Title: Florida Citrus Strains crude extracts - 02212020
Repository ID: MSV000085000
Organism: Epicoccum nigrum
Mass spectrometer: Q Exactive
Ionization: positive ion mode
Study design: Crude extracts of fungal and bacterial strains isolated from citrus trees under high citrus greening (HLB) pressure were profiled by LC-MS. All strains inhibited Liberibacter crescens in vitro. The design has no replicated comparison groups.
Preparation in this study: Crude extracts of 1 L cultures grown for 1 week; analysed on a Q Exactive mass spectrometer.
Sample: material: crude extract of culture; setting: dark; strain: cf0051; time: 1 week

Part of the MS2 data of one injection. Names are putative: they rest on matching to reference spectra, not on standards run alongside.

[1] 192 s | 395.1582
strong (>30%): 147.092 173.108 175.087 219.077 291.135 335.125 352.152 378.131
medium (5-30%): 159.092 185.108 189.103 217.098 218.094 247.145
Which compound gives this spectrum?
The ion is C17H23N4O7+. Confidence 0.93.
Peak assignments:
- 147.092: C9H11N2+
- 159.092: C10H11N2+
- 173.108: C11H13N2+
- 175.087: C10H11N2O+
- 185.108: C12H13N2+
- 189.103: C11H13N2O+
- 217.098: C12H13N2O2+ (loss of C5H10N2O5)
- 218.094: C11H12N3O2+ (loss of C6H11NO5)
- 219.077: C11H11N2O3+ (loss of C6H12N2O4)
- 247.145: C14H19N2O2+ (loss of C3H4N2O5)
- 291.135: C15H19N2O4+ (loss of C2H4N2O3)
- 335.125: C16H19N2O6+ (loss of CH4N2O)
- 352.152: C16H22N3O6+ (loss of HNCO)
- 378.131: C17H20N3O7+ (loss of NH3)

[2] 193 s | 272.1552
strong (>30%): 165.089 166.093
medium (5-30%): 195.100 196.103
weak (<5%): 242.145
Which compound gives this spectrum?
Not annotated.

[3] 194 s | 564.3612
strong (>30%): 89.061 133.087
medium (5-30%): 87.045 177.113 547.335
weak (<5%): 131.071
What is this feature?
C24H50O13, seen as [M+NH4]+. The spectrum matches dodecaethylene glycol, C(COCCOCCOCCOCCOCCOCCO)OCCOCCOCCOCCOCCO (MSI level 2). No standard was run, so an isomer is possible. Class: Organic oxygen compounds > Organooxygen compounds.
Peak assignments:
- 87.045: C4H7O2+
- 89.061: C4H9O2+
- 131.071: C6H11O3+
- 133.087: C6H13O3+
- 177.113: C8H17O4+
- 547.335: C24H51O13+ (loss of NH3)
